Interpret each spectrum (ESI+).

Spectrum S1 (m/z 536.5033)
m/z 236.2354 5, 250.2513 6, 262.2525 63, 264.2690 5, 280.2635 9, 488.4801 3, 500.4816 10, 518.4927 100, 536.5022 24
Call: Ion C34H66NO3+, likely [M+H]+ of C34H65NO3; structure open. Class: Sphingolipids. RT 6.4 min.

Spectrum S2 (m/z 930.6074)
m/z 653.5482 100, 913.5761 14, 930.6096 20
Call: Ion C49H89NO13P+, likely [M+NH4]+ of C49H85O13P; structure open. Class: Glycerophospholipids. RT 6.3 min.

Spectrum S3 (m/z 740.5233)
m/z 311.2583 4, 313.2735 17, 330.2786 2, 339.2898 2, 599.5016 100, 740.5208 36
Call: [M+H]+ of PE 36:4, C41H74NO8P (rule-based lipid annotation). RT 6.3 min.

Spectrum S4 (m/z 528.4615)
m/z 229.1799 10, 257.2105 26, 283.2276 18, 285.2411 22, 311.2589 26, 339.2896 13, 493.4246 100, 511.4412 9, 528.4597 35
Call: diacylglycerol; DG 28:1; C31H58O5; [M+NH4]+. Only the total of carbons and double bonds is known. RT 6.3 min.

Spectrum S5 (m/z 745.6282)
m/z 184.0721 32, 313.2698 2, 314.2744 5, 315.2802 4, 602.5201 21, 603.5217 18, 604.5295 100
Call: Ion C42H86N2O6P+, likely [M+H]+ of C42H85N2O6P; structure open. Class: Sphingolipids. RT 6.7 min.

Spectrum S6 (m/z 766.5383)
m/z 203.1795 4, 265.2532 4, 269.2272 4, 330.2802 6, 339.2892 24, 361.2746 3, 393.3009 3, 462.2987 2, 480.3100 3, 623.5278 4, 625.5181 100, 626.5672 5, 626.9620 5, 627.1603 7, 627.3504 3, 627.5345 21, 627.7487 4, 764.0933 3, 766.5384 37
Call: Level 3: PE 38:5 | C43H76NO8P | [M+H]+. RT 6.4 min.

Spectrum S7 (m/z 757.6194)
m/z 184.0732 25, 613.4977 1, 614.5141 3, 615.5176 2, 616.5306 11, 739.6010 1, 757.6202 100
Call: [M+H]+ of SM 38:2;O2, C43H85N2O6P (rule-based lipid annotation). RT 6.6 min.

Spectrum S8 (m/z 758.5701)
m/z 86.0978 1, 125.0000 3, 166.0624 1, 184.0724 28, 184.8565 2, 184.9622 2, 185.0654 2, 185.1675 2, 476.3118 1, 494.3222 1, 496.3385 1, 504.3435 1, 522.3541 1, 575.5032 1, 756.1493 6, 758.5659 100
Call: [M+H]+ of PC 34:2, C42H80NO8P (rule-based lipid annotation). RT 6.3 min.

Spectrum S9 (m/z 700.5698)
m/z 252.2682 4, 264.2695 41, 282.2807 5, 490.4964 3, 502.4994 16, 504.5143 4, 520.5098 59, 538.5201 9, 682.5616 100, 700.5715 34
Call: [M+H]+ of HexCer 18:1;O2/16:0, C40H77NO8 (rule-based lipid annotation). RT 6.2 min.

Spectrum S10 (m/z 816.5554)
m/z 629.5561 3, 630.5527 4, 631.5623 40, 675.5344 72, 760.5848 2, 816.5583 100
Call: Fragments are those of a phosphatidylethanolamine. Mass fits PE 42:8, C47H78NO8P, as [M+H]+. RT 6.6 min.

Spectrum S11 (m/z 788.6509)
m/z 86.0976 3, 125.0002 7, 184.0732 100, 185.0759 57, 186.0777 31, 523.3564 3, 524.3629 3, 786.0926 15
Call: ether phosphatidylcholine; PC O-37:1; C45H90NO7P; [M+H]+. RT 6.8 min.

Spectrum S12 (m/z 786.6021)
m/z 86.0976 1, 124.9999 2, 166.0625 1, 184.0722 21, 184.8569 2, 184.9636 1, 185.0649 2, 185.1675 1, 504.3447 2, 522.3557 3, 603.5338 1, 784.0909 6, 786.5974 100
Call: Fragments are those of a phosphatidylcholine. Mass fits PC 36:2, C44H84NO8P, as [M+H]+. RT 6.7 min.

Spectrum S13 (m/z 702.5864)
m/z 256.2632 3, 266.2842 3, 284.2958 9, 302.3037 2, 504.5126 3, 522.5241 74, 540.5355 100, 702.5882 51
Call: Tentative: HexCer 34:0;O2 (C40H79NO8, [M+H]+). Only the total of carbons and double bonds is known. Belongs to hexosylceramide. RT 6.4 min.

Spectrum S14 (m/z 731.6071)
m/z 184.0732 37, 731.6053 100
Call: Ion formula C41H84N2O6P+; adduct and structure open. Class: Sphingolipids. RT 6.3 min.

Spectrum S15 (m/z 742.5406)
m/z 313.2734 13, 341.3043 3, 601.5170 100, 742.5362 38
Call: phosphatidylethanolamine; PE 36:3; C41H76NO8P; [M+H]+. RT 6.8 min.

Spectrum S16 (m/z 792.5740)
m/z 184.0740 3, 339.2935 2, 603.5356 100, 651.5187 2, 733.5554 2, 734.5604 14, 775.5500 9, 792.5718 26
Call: Fragments are those of a phosphatidylglycerol (or its isomer BMP). Mass fits PG 36:2, C42H79O10P, as [M+NH4]+. Sum composition; the individual chains are not resolved. RT 6.1 min.

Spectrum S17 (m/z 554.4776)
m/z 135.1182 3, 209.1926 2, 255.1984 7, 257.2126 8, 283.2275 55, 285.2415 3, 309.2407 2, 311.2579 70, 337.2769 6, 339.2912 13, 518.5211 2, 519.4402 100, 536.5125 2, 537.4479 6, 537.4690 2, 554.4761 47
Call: Fragments are those of a diacylglycerol. Mass fits DG 14:1_16:1, C33H60O5, as [M+NH4]+. RT 6.4 min.

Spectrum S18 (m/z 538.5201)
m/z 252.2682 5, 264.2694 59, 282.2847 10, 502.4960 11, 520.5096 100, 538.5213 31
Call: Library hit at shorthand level: Cer 18:1;O2/16:0 | C34H67NO3 | [M+H]+. Compound class: ceramide. RT 6.2 min.

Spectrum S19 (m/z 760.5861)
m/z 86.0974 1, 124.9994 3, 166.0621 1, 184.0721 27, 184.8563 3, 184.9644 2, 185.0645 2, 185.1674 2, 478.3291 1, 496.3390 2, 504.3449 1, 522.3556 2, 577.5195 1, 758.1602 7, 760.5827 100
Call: Fragments are those of a phosphatidylcholine. Mass fits PC 34:1, C42H82NO8P, as [M+H]+. RT 6.6 min.

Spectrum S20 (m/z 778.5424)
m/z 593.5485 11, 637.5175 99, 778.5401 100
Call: Ion formula C44H77NO8P+; adduct and structure open. Class: Glycerophospholipids. RT 6.5 min.

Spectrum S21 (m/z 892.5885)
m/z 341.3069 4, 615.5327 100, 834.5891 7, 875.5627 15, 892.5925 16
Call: Fragments are those of a phosphatidylinositol. Mass fits PI 37:3, C46H83O13P, as [M+NH4]+. RT 6.2 min.

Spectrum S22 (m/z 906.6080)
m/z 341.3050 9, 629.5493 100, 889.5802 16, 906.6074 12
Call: Level 3: PI 38:3 | C47H85O13P | [M+NH4]+. RT 6.4 min.

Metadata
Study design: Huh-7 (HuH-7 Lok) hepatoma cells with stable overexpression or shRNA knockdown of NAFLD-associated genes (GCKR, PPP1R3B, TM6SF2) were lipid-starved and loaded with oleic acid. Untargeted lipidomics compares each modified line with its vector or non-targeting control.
Sample: method: positive mode QTOF lipidomics; run type: pooled QC
Project: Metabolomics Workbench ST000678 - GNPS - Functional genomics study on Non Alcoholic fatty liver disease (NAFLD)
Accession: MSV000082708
